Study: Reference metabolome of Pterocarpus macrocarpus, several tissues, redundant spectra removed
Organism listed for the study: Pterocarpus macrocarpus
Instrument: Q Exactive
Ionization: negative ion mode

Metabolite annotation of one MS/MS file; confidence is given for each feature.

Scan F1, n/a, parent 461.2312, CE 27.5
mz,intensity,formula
78.958,88,
110.985,74,CH4O4P-
185.022,72,C4H10O6P-
195.139,82,C12H19O2-
207.103,64,C12H15O3-
223.134,68,C13H19O3-
225.113,41,C12H17O4-
275.201,61,
293.212,999,C18H29O3-
294.216,104,
461.233,212,C22H38O8P- (precursor)
Result: Ion C22H38O8P-, likely [M-H]- of C22H39O8P; structure open. Class: Glycerophospholipids.
Structure candidates for C22H39O8P [M-H]-, most likely first: CCC=CCC1OC1CC=CCCCCCCCC(=O)OCC(O)COP(=O)(O)OC (in silico), p=6%; CCC=CCC(O)C=CC=CCCCCCCCC(=O)OCC(O)COP(=O)(O)OC (in silico), p=4%; CCC=CCC(O)C=CC=CCCCCCCCC(=O)OC(CO)COP(=O)(O)OC (in silico), p=3%; something else, p=87%

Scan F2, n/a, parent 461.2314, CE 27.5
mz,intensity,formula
59.014,104,C2H3O2-
61.988,58,
78.959,344,O3P-
109.066,86,C7H9O-
110.985,244,CH4O4P-
163.113,52,C11H15O-
167.011,207,C4H8O5P-
185.023,68,C4H10O6P-
195.139,109,C12H19O2-
207.103,254,C12H15O3-
223.134,88,C13H19O3-
225.113,163,C12H17O4-
253.094,74,
275.203,62,C18H27O2-
293.212,999,C18H29O3-
294.216,104,
461.235,464,C22H38O8P- (precursor)
Result: The ion is C22H38O8P-. Class: Glycerophospholipids.

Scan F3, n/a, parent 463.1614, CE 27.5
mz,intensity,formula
59.014,70,C2H3O2-
84.993,69,C3HO3-
87.009,43,C3H3O3-
112.988,999,C4HO4-
121.030,131,C7H5O2-
165.129,138,C11H17O-
183.139,480,C11H19O2-
209.119,40,C12H17O3-
227.129,621,C12H19O4-
228.132,60,
271.025,81,
300.028,96,
301.036,46,C15H9O7-
Result: Best ion formula, uncertain: C23H27O10-.

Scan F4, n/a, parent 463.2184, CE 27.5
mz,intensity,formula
59.014,50,C2H3O2-
165.128,83,C11H17O-
183.139,999,C11H19O2-
184.142,64,
227.129,103,C12H19O4-
253.093,51,C9H17O8-
463.218,616,C21H35O11- (precursor)
Result: Ion C21H35O11-, likely [M-H]- of C21H36O11; structure open.

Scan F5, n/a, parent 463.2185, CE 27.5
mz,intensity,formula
59.014,999,C2H3O2-
71.014,76,C3H3O2-
89.024,77,C3H5O3-
101.024,48,C4H5O3-
161.046,44,C6H9O5-
179.056,45,C6H11O6-
205.123,72,C13H17O2-
223.134,64,C13H19O3-
Result: The ion is C21H35O11-. Class: Prenol lipids.

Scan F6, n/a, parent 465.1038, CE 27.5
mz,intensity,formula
57.034,132,C3H5O-
59.014,281,C2H3O2-
61.988,113,
65.003,89,C4HO-
71.014,85,C3H3O2-
107.014,90,
125.024,999,C6H5O3-
135.045,99,C8H7O2-
151.004,482,
151.040,117,C8H7O3-
152.012,138,C7H4O4-•
178.999,103,
217.050,112,C12H9O4-
259.061,160,C14H11O5-
285.040,480,C15H9O6-
303.051,103,C15H11O7-
437.109,180,
465.103,735,C21H21O12- (precursor)
Result: The ion is C21H21O12-. Class: Flavonoids.

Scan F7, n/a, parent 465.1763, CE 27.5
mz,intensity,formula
59.014,43,C2H3O2-
87.009,999,C3H3O3-
130.999,595,C4H3O5-
254.043,481,C11H10O7-•
465.176,168,C23H29O10- (precursor)
Result: Ion C23H29O10-, likely [M-H]- of C23H30O10; structure open.

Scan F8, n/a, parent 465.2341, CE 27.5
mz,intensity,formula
59.014,999,C2H3O2-
61.988,40,
71.014,123,C3H3O2-
89.024,60,C3H5O3-
101.024,67,C4H5O3-
113.025,60,C5H5O3-
161.046,118,C6H9O5-
243.160,127,C13H23O4-
405.213,174,
Result: The ion is C21H37O11-.

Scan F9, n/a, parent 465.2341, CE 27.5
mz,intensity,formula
57.034,41,C3H5O-
59.014,999,C2H3O2-
71.014,178,C3H3O2-
85.029,44,C4H5O2-
89.024,257,C3H5O3-
101.025,126,C4H5O3-
113.025,114,C5H5O3-
119.035,113,C4H7O4-
149.097,151,C10H13O-
153.092,88,C9H13O2-
161.046,90,C6H9O5-
167.108,300,C10H15O2-
179.056,72,C6H11O6-
225.150,81,C13H21O3-
243.160,102,
405.213,338,C19H33O9- (loss of C2H4O2)
Result: The ion is C21H37O11-.

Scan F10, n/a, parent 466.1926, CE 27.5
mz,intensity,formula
59.014,74,C2H3O2-
61.988,999,
Result: Level 4: C19H32NO12-.

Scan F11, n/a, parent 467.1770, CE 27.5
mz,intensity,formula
57.035,246,C3H5O-
59.014,999,C2H3O2-
61.988,438,
71.014,451,C3H3O2-
73.030,390,C3H5O2-
85.030,158,C4H5O2-
89.024,286,C3H5O3-
99.045,171,C5H7O2-
101.024,492,C4H5O3-
113.024,186,C5H5O3-
123.045,126,C7H7O2-
135.045,131,C8H7O2-
145.030,160,C9H5O2-
161.046,161,C6H9O5-
323.135,655,
365.145,422,
407.229,278,
467.177,505,C19H31O13- (precursor)
Result: The ion is C19H31O13-.

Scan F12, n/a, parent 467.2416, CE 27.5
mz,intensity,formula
61.988,55,
78.959,108,O3P-
152.996,199,C3H6O5P-
239.202,999,C15H27O2-
240.205,94,
245.043,61,
467.241,305,C21H40O9P- (precursor)
Result: lysophosphatidylglycerol; LPG 15:1; C21H41O9P; [M-H]-. Double-bond position and branching are not determined.

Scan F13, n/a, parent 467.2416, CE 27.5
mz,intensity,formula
59.014,43,C2H3O2-
78.959,505,O3P-
96.969,41,H2O4P-
152.996,758,C3H6O5P-
171.006,193,C3H8O6P-
227.032,66,C6H12O7P-
239.202,823,C15H27O2-
240.204,65,
245.043,999,C6H14O8P-
467.241,497,C21H40O9P- (precursor)
Result: Fragments are those of a lysophosphatidylglycerol. Mass fits LPG 15:1, C21H41O9P, as [M-H]-.

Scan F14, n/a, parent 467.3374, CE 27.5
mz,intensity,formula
57.035,84,C3H5O-
71.050,157,C4H7O-
99.045,999,C5H7O2-
111.082,113,C7H11O-
143.035,63,C6H7O4-
Result: Ion C27H47O6-, likely [M-H]- of C27H48O6; structure open.

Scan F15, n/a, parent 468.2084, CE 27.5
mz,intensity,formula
59.014,64,C2H3O2-
61.988,999,
71.014,71,C3H3O2-
126.056,41,C6H8NO2-
146.082,73,C6H12NO3-
306.134,44,
Result: Formula only (level 4): ion C19H34NO12-; adduct uncertain.

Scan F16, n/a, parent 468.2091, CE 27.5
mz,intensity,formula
61.988,999,
165.019,56,C8H5O4-
195.066,72,C10H11O4-
Result: Level 4: C19H34NO12-.

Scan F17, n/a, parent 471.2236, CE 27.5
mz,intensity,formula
59.014,999,C2H3O2-
71.014,40,C3H3O2-
101.024,40,C4H5O3-
Result: Ion C23H35O10-; neutral C23H36O10, RDBE 6; structure open.

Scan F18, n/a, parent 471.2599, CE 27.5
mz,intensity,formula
59.014,308,C2H3O2-
71.014,204,C3H3O2-
85.029,45,C4H5O2-
89.024,184,C3H5O3-
101.024,97,C4H5O3-
113.025,74,C5H5O3-
119.035,60,C4H7O4-
165.128,86,C11H17O-
183.139,999,C11H19O2-
184.142,62,
197.155,181,C12H21O2-
209.118,40,C12H17O3-
225.150,48,C13H21O3-
227.129,46,C12H19O4-
471.260,681,C24H39O9- (precursor)
Result: Ion C24H39O9-, likely [M-H]- of C24H40O9; structure open.

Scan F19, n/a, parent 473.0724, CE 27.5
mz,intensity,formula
59.014,106,C2H3O2- acetate or sugar cross-ring ion
72.993,40,C2HO3-
87.009,181,C3H3O3-
103.004,59,C3H3O4-
135.045,809,C8H7O2-
149.009,999,C4H5O6-
161.024,78,C9H5O3-
163.040,43,C9H7O3- coumarate
179.035,902,C9H7O4- caffeate
219.030,126,C11H7O5-
293.031,90,
311.041,155,
Result: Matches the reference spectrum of Chicoric acid. Formula C22H18O12, ion [M-H]-, structure c1c(C=CC(=O)OC(C(=O)O)C(OC(=O)C=Cc2ccc(O)c(O)c2)C(=O)O)ccc(O)c1O. Belongs to Organic acids and derivatives > Carboxylic acids and derivatives.

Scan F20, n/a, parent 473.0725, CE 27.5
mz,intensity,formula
59.014,156,C2H3O2- acetate or sugar cross-ring ion
72.993,53,C2HO3-
87.009,186,C3H3O3-
103.004,61,C3H3O4-
135.045,512,C8H7O2-
149.009,999,C4H5O6-
161.024,62,C9H5O3-
179.035,528,C9H7O4- caffeate
219.030,87,C11H7O5-
293.030,84,C13H9O8-
311.041,169,C13H11O9-
Result: Neutral formula C22H18O12 ([M-H]-); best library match Chicoric acid, SMILES O=C(C=Cc1ccc(O)c(O)c1)OC(C(=O)O)C(OC(=O)C=Cc1ccc(O)c(O)c1)C(=O)O. Belongs to Organic acids and derivatives / Carboxylic acids and derivatives.

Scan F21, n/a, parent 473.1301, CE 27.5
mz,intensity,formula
109.030,233,C6H5O2-
135.045,999,C8H7O2-
149.061,297,C9H9O2-
161.061,59,C10H9O2-
177.056,121,C10H9O3-
179.035,310,C9H7O4-
189.056,156,C11H9O3-
191.072,52,C11H11O3-
207.066,91,C11H11O4-
221.045,202,C11H9O5-
231.066,140,C13H11O4-
235.061,134,C12H11O5-
239.056,99,C11H11O6-
249.077,78,C13H13O5-
311.077,114,
341.089,116,C15H17O9-
401.109,69,
473.132,53,C20H25O13- (precursor)
Result: Ion C20H25O13-, likely [M-H]- of C20H26O13; structure open.

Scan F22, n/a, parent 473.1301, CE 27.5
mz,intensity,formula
59.014,45,C2H3O2-
109.030,79,C6H5O2-
135.045,999,C8H7O2-
136.048,51,
179.035,969,C9H7O4-
180.039,51,
221.046,52,C11H9O5-
311.077,52,C14H15O8-
341.066,111,
473.129,175,C20H25O13- (precursor)
Result: Ion C20H25O13-, likely [M-H]- of C20H26O13; structure open.

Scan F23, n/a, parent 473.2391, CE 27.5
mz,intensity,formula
59.014,999,C2H3O2-
Result: Best ion formula, uncertain: C23H37O10-.

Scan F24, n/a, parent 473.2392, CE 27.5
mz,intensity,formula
59.014,999,C2H3O2-
135.045,77,C8H7O2-
Result: Ion C23H37O10-, likely [M-H]- of C23H38O10; structure open. Class: Prenol lipids.

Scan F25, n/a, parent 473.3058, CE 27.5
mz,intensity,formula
121.066,121,C8H9O-
149.097,999,C10H13O-
150.101,49,
205.160,40,C14H21O-
297.186,63,C20H25O2-
311.202,269,C21H27O2-
323.202,207,C22H27O2-
473.307,858,C32H41O3- (precursor)
Result: The ion is C32H41O3-. Class: Benzene and substituted derivatives.

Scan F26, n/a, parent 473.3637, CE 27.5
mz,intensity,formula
59.014,20,C2H3O2-
61.988,17,
84.022,8,
96.961,6,
106.093,7,
135.045,14,C8H7O2-
149.009,15,
179.035,18,C9H7O4-
234.875,6,
289.270,7,
304.013,6,
399.332,9,
455.355,32,C30H47O3- (loss of H2O)
473.364,999,C30H49O4- (precursor)
Result: The ion is C30H49O4-.

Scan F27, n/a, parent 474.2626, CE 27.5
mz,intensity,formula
78.959,507,O3P-
152.996,73,C3H6O5P-
171.006,88,C3H8O6P-
277.217,999,C18H29O2-
278.221,105,
474.263,298,C23H41NO7P- (precursor)
Result: [M-H]- of LPE 18:3, C23H42NO7P (rule-based lipid annotation). Double-bond position and branching are not determined.

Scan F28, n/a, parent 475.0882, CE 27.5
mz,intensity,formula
59.014,78,C2H3O2-
87.009,86,C3H3O3-
109.030,132,C6H5O2-
119.050,206,C8H7O-
133.030,69,C8H5O2-
135.045,999,C8H7O2-
149.009,88,C4H5O6-
161.025,201,C9H5O3-
163.040,170,C9H7O3-
179.035,662,C9H7O4-
255.103,488,C16H15O3-
256.106,44,
299.092,104,C17H15O5-
343.082,333,
Result: Ion C22H19O12-, likely [M-H]- of C22H20O12; structure open.

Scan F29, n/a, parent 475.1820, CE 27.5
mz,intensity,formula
59.014,702,C2H3O2-
71.014,69,C3H3O2-
73.029,69,C3H5O2-
87.009,70,C3H3O3-
101.024,64,C4H5O3-
112.988,139,C4HO4-
113.024,51,C5H5O3-
119.050,46,C8H7O-
135.045,57,C8H7O2-
165.129,270,C11H17O-
179.035,48,C9H7O4-
183.139,776,C11H19O2-
184.142,52,
195.139,413,C12H19O2-
209.118,55,
227.129,999,C12H19O4-
228.132,54,
343.247,72,
Result: Ion C21H31O12-, likely [M-H]- of C21H32O12; structure open.
